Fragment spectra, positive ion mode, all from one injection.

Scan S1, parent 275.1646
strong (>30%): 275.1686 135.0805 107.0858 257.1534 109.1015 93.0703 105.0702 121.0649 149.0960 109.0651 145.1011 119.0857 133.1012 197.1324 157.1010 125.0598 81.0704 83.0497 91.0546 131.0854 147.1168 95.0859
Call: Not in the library, but it fragments like 4-Androsten-11beta-ol-3,17-dione (CC12CC(O)C3C(CCC4=CC(=O)CCC43C)C1CCC2=O) offset by -28.0313 = -C2H4. Likely C17H22O3, observed as [M+H]+. The link is tentative. Retention time: 3.0 min.
Peak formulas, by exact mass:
- 81.0704 C6H9+ (C11H14O3 lost)
- 83.0497 C5H7O+ (C12H16O2 lost)
- 91.0546 C7H7+ (C10H16O3 lost)
- 93.0703 C7H9+ (C10H14O3 lost)
- 95.0859 C7H11+ (C10H12O3 lost)
- 105.0702 C8H9+ (C9H14O3 lost)
- 107.0858 C8H11+ (C9H12O3 lost)
- 109.0651 C7H9O+ (C10H14O2 lost)
- 109.1015 C8H13+ (C9H10O3 lost)
- 119.0857 C9H11+ (C8H12O3 lost)
- 121.0649 C8H9O+ (C9H14O2 lost)
- 131.0854 C10H11+ (C7H12O3 lost)
- 133.1012 C10H13+ (C7H10O3 lost)
- 135.0805 C9H11O+ (C8H12O2 lost)
- 145.1011 C11H13+ (C6H10O3 lost)
- 147.1168 C11H15+ (C6H8O3 lost)
- 149.0960 C10H13O+ (C7H10O2 lost)
- 157.1010 C12H13+ (C5H10O3 lost)
- 197.1324 C15H17+ (C2H6O3 lost)

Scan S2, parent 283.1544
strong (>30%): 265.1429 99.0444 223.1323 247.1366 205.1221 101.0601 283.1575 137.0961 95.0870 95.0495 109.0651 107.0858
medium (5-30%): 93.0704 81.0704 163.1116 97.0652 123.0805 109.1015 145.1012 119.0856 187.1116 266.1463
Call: Likely formula C15H22O5 ([M+H]+, ion C15H23O5+). Retention time: 3.0 min.
Candidates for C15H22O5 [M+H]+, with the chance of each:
- artemisinin, CC1CCC2C(C)C(=O)OC3OC4(C)CCC1C32OO4, p=0.11
- CC(C=CC1(O)C2(C)COC1(C)CC(O)C2)=CC(=O)O, p=0.08
- CC1CCC2C3(COC4OC5(C)CCC1C42OO5)CO3, p=0.04
- Merulin C, (rel)-, CC1(C)C=CC(=O)C2(C)OOC3CC12CCC3(O)CO, p=0.04
- other, p=0.73
Peak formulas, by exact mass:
- 81.0704 C6H9+
- 93.0704 C7H9+ (C8H14O5 lost)
- 95.0495 C6H7O+ (C9H16O4 lost)
- 97.0652 C6H9O+ (C9H14O4 lost)
- 99.0444 C5H7O2+ (C10H16O3 lost)
- 101.0601 C5H9O2+ (C10H14O3 lost)
- 107.0858 C8H11+ (C7H12O5 lost)
- 109.0651 C7H9O+ (C8H14O4 lost)
- 109.1015 C8H13+ (C7H10O5 lost)
- 119.0856 C9H11+ (C6H12O5 lost)
- 137.0961 C9H13O+ (C6H10O4 lost)
- 145.1012 C11H13+ (C4H10O5 lost)
- 163.1116 C11H15O+ (C4H8O4 lost)
- 187.1116 C13H15O+ (C2H8O4 lost)
- 205.1221 C13H17O2+ (C2H6O3 lost)
- 223.1323 C13H19O3+ (C2H4O2 lost)
- 265.1429 C15H21O4+ (H2O lost)
- 283.1575 precursor

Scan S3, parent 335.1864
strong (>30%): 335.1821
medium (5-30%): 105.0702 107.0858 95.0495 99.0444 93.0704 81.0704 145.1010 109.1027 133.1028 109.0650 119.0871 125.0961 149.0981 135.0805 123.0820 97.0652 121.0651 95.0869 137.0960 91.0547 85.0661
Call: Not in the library, but it fragments like 4-Androsten-11beta-ol-3,17-dione (CC12CC(O)C3C(CCC4=CC(=O)CCC43C)C1CCC2=O) offset by +31.9898 = +O2. So [M+H]+ of C19H26O5. The scaffold is a hypothesis. Retention time: 3.1 min.
Peak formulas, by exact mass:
- 81.0704 C6H9+
- 91.0547 C7H7+
- 93.0704 C7H9+
- 95.0495 C6H7O+
- 97.0652 C6H9O+
- 99.0444 C5H7O2+
- 105.0702 C8H9+
- 107.0858 C8H11+
- 109.0650 C7H9O+
- 121.0651 C8H9O+
- 135.0805 C9H11O+
- 145.1010 C11H13+ (C8H14O5 lost)
- 335.1821 precursor

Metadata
Listed for the study as a whole: Homo sapiens, environmental samples
Instrument: Orbitrap (Q-Exactive)
Preparation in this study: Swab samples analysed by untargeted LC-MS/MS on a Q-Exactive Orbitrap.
Study design: Runs are organised into five groups on two plates, with blanks and QC runs.
Sample: material: swab
